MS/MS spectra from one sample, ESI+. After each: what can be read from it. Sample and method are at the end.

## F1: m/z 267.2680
	57.071 : 1000 <C4H9+>
	95.086 : 943 <C7H11+>
	81.070 : 930 <C6H9+>
	67.055 : 604 <C5H7+>
	69.070 : 558 <C5H9+>
	71.086 : 501 <C5H11+>
	109.101 : 465 <C8H13+>
	55.055 : 464 <C4H7+>
	83.086 : 458 <C6H11+>
	85.102 : 318 <C6H13+>
	97.101 : 307 <C7H13+>
	93.070 : 264 <C7H9+>
	79.055 : 219 <C6H7+>
	121.101 : 189 <C9H13+>
Interpretation: Composition C18H35O+; not identified further. Likely class: Fatty Acyls. Estimated probability 1.00. Retention time: 4 s.

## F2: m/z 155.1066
	67.055 : 1000 <C5H7+>
	83.050 : 592 <C5H7O+>
	95.086 : 544 <C7H11+>
	69.070 : 505 <C5H9+>
	81.070 : 500 <C6H9+>
	55.055 : 495 <C4H7+>
	109.101 : 442 <C8H13+>
	93.070 : 331 <C7H9+>
	79.055 : 296 <C6H7+>
	57.034 : 276 <C3H5O+>
	97.065 : 238 <C6H9O+>
	71.050 : 210 <C4H7O+>
	85.029 : 180 <C4H5O2+>
	57.071 : 175 <C4H9+>
Interpretation: C9H15O2+; most likely C9H14O2 as [M+H]+. No structure assigned. Estimated probability 0.82. Retention time: 13 s.

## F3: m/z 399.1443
	250.093 : 1000 <C10H12N5O3+>
	136.062 : 889
	97.029 : 731 <C5H5O2+>
	148.004 : 523
	132.077 : 460
	102.055 : 336 <C4H8NO2+>
	180.904 : 237
	298.096 : 184
	291.016 : 170
	56.050 : 161 <C3H6N+>
	273.004 : 130
	90.055 : 118
	251.096 : 98
	196.878 : 95
Interpretation: Tentative: S-adenosyl-L-methionine (C15H23N6O5S, [M]+), O1C(C[S+](C)CCC(N)C(=O)O)C(O)C(O)C1n1cnc2c(N)ncnc21, or a close isomer. Compound class: Nucleosides, nucleotides, and analogues / 5-deoxyribonucleosides. Retention time: 17 s.

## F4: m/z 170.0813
	170.081 : 1000 <C8H12NO3+ precursor>
	124.076 : 535 <C7H10NO+>
	70.066 : 468 <C4H8N+>
	72.045 : 429 <C3H6NO+>
	89.071 : 396
	81.070 : 301 <C6H9+>
	93.058 : 281 <C6H7N+•>
	128.951 : 276
	67.055 : 245 <C5H7+>
	142.086 : 236 <C7H12NO2+>
	120.081 : 233
	55.055 : 220 <C4H7+>
	96.081 : 216 <C6H10N+>
	79.055 : 201 <C6H7+>
Interpretation: Composition C8H12NO3+; not identified further. Estimated probability 0.94. Retention time: 39 s.

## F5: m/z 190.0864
	146.060 : 1000 <C9H8NO+>
	118.065 : 603 <C8H8N+>
	188.071 : 302
	144.081 : 233 <C10H10N+>
	147.063 : 198
	143.073 : 95
	119.069 : 93
	170.060 : 82
	142.065 : 53 <C10H8N+>
	117.070 : 51 <C9H9+>
	145.084 : 49
	115.054 : 49 <C9H7+>
	91.055 : 48 <C7H7+>
	130.065 : 45 <C9H8N+>
Interpretation: C11H12NO2+; most likely C11H11NO2 as [M+H]+. No structure assigned. Estimated probability 0.72. Retention time: 48 s.
Structure candidates for C11H11NO2 [M+H]+, most likely first: Indole-3-propionic acid, O=C(O)CCc1c[nH]c2ccccc12, p=8% | 2-hydroxy-3-(1H-indol-3-yl)propanal, O=CC(O)Cc1c[nH]c2ccccc12, p=7% | 1-(1H-indol-3-yl)ethyl formate, CC(OC=O)c1c[nH]c2ccccc12, p=3% | not listed, p=82%

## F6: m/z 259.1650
	104.107 : 1000 <C5H14NO+>
	196.133 : 511 <C11H18NO2+>
	86.097 : 408 <C5H12N+>
	234.952 : 351
	70.066 : 320 <C4H8N+>
	84.081 : 290 <C5H10N+>
	168.138 : 283 <C10H18NO+>
	242.137 : 249
	84.045 : 241 <C4H6NO+>
	240.053 : 237
	125.000 : 235
	69.070 : 210 <C5H9+>
	95.086 : 181 <C7H11+>
	130.050 : 179 <C5H8NO3+>
Interpretation: Tentative composition C12H23N2O4+. Likely class: Carboxylic acids and derivatives. Estimated probability 0.77. Retention time: 117 s.

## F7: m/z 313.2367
	85.029 : 1000 <C4H5O2+>
	67.055 : 673 <C5H7+>
	81.070 : 550 <C6H9+>
	277.216 : 457 <C18H29O2+>
	95.086 : 432 <C7H11+>
	295.226 : 426
	55.055 : 423 <C4H7+>
	93.070 : 402 <C7H9+>
	137.046 : 396
	79.055 : 390 <C6H7+>
	69.070 : 385 <C5H9+>
	91.055 : 358 <C7H7+>
	109.101 : 309 <C8H13+>
	107.086 : 267 <C8H11+>
Interpretation: Level 3: related to FA 20:3;O2, with -C2H2 (-26.0157 Da). Formula C18H32O4, [M+H]+. The scaffold is a hypothesis. Retention time: 153 s.

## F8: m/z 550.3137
	184.073 : 1000
	104.107 : 940 <C5H14NO+>
	86.097 : 518 <C5H12N+>
	125.000 : 293 <C2H6O4P+>
	550.314 : 194 <C26H49NO9P+ precursor>
	60.081 : 172 <C3H10N+>
	71.074 : 57
	98.984 : 43 <H4O4P+>
	534.317 : 38
	185.077 : 34
	532.302 : 33
	105.111 : 32
	67.055 : 21
	81.070 : 21
Interpretation: Composition C26H49NO9P+; not identified further. Likely class: Glycerophospholipids. Estimated probability 0.93. Retention time: 156 s.

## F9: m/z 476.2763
	184.073 : 1000
	335.257 : 644
	86.097 : 553 <C5H12N+>
	67.055 : 506 <C5H7+>
	81.070 : 505 <C6H9+>
	337.273 : 479
	62.061 : 411 <C2H8NO+>
	95.086 : 363 <C7H11+>
	93.070 : 353 <C7H9+>
	79.055 : 350 <C6H7+>
	137.046 : 318
	91.055 : 304 <C7H7+>
	104.107 : 275 <C5H14NO+>
	125.000 : 275 <C2H6O4P+>
Interpretation: Composition C23H43NO7P+; not identified further. Likely class: Glycerophospholipids. Estimated probability 0.97. Retention time: 159 s.

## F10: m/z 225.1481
	81.070 : 1000 <C6H9+>
	81.034 : 853 <C5H5O+>
	67.055 : 811 <C5H7+>
	193.122 : 659 <C12H17O2+>
	91.055 : 646 <C7H7+>
	95.086 : 625 <C7H11+>
	83.086 : 601 <C6H11+>
	79.055 : 558 <C6H7+>
	55.055 : 557 <C4H7+>
	93.070 : 547 <C7H9+>
	69.070 : 444 <C5H9+>
	95.049 : 430 <C6H7O+>
	105.070 : 359 <C8H9+>
	83.050 : 353 <C5H7O+>
Interpretation: C13H21O3+; most likely C13H20O3 as [M+H]+. No structure assigned. Likely class: Fatty Acyls. Estimated probability 0.86. Retention time: 165 s.
Structure candidates for C13H20O3 [M+H]+, most likely first: methyl 8-(furan-2-yl)octanoate, COC(=O)CCCCCCCc1ccco1, p=36% | Methyl jasmonate, CCC=CCC1C(=O)CCC1CC(=O)OC, p=3% | not listed, p=61%

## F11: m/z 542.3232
	184.073 : 1000
	86.097 : 423 <C5H12N+>
	104.107 : 299 <C5H14NO+>
	125.000 : 252
	60.081 : 96 <C3H10N+>
	542.323 : 78 <C26H50NNaO7P+ precursor>
	146.982 : 61 <C2H5NaO4P+>
	483.248 : 50 <C23H41NaO7P+>
	98.984 : 49
	67.055 : 48 <C5H7+>
	71.073 : 45
	81.070 : 44 <C6H9+>
	91.054 : 33
	79.055 : 31
Interpretation: Composition C26H50NNaO7P+; not identified further. Another ion of the same compound would help confirm this. Estimated probability 0.98. Retention time: 167 s.

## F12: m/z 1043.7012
	184.073 : 1000
	104.107 : 632 <C5H14NO+>
	522.355 : 432
	86.097 : 419 <C5H12N+>
	125.000 : 253 <C2H6O4P+>
	523.358 : 111
	520.339 : 71
	185.077 : 56
	496.339 : 42
	98.984 : 38
	1043.704 : 35 <C52H105N2O14P2+ precursor>
	504.344 : 31
	105.110 : 29
	521.343 : 27
Interpretation: Composition C52H105N2O14P2+; not identified further. Likely class: Glycerophospholipids. Estimated probability 0.99. Retention time: 173 s.

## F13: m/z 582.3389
	184.073 : 1000
	86.097 : 347 <C5H12N+>
	441.321 : 319 <C25H45O6+>
	125.000 : 232 <C2H6O4P+>
	142.026 : 128 <C2H9NO4P+>
	57.071 : 107 <C4H9+>
	185.077 : 81
	101.024 : 77 <C4H5O3+>
	442.323 : 75
	60.081 : 73 <C3H10N+>
	580.360 : 70
	71.086 : 69 <C5H11+>
	341.305 : 56 <C21H41O3+>
	95.086 : 49 <C7H11+>
Interpretation: Composition C27H53NO10P+; not identified further. Estimated probability 0.94. Retention time: 178 s.

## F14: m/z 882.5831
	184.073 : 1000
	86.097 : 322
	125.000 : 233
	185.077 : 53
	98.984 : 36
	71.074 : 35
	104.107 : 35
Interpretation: Unassigned. Retention time: 188 s.

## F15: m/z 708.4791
	184.073 : 1000
	86.097 : 313 <C5H12N+>
	125.000 : 212 <C2H6O4P+>
	60.081 : 65 <C3H10N+>
	185.077 : 62
	98.985 : 35
	71.074 : 32
	104.107 : 29
Interpretation: Composition C36H71NO10P+; not identified further. Likely class: Glycerophospholipids. Estimated probability 0.97. Retention time: 190 s.

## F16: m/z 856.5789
	184.073 : 1000
	86.097 : 334 <C5H12N+>
	125.000 : 222 <C2H6O4P+>
	60.081 : 63 <C3H10N+>
	185.077 : 58
	71.074 : 38
	98.984 : 31
	104.107 : 28
Interpretation: Fragments are those of a phosphatidylcholine. Mass fits PC 42:9, C50H82NO8P, as [M+H]+. Only the total of carbons and double bonds is known. Retention time: 215 s.

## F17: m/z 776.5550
	184.073 : 1000
	86.097 : 307 <C5H12N+>
	125.000 : 206 <C2H6O4P+>
	385.273 : 71
	185.077 : 67
	60.081 : 60 <C3H10N+>
	67.055 : 52 <C5H7+>
	91.055 : 46 <C7H7+>
	81.070 : 40
	79.055 : 39
	98.984 : 34
	71.074 : 31
	93.070 : 31
	104.107 : 30
Interpretation: Composition C45H79NO7P+; not identified further. Likely class: Glycerophospholipids. Estimated probability 0.98. Retention time: 218 s.

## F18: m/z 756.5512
	184.073 : 1000
	86.097 : 323 <C5H12N+>
	125.000 : 231 <C2H6O4P+>
	60.081 : 66 <C3H10N+>
	71.074 : 35
	98.984 : 32
	185.077 : 29
Interpretation: Lipid: PC 34:3 (C42H78NO8P, [M+H]+). Retention time: 219 s.

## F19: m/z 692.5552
	184.073 : 1000
	86.097 : 279 <C5H12N+>
	125.000 : 184 <C2H6O4P+>
	60.081 : 65 <C3H10N+>
	185.077 : 52
	282.279 : 43 <C18H36NO+>
	551.505 : 35
	104.107 : 31
	98.985 : 28
	57.071 : 26
	71.074 : 24
	95.086 : 24
	81.071 : 21
Interpretation: ether phosphatidylcholine; PC O-30:0; C38H78NO7P; [M+H]+. Sum composition; the individual chains are not resolved. Retention time: 229 s.

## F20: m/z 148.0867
	148.087 : 1000 <C8H10N3+ precursor>
	107.061 : 534 <C6H7N2+>
	67.030 : 396 <C3H3N2+>
	122.071 : 260 <C6H8N3+>
	108.069 : 253 <C6H8N2+•>
	123.965 : 219
	66.034 : 141 <C4H4N+>
	64.928 : 121
	108.056 : 117 <C5H6N3+>
	68.050 : 114 <C4H6N+>
	106.040 : 103 <C5H4N3+>
	81.045 : 100 <C4H5N2+>
	80.050 : 88 <C5H6N+>
	91.055 : 84 <C7H7+>
Interpretation: Composition C8H10N3+; not identified further. Estimated probability 0.92. Retention time: 233 s.

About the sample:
Organism or sample type: Mus musculus
Acquired on: Q Exactive
Method: C8 column, positive mode, Q Exactive
Extract: methanol-water (1:1)
Latitude and longitude as deposited: 35.19 N, 97.44 W
Material: heart slices
Treatment: carnitine
Data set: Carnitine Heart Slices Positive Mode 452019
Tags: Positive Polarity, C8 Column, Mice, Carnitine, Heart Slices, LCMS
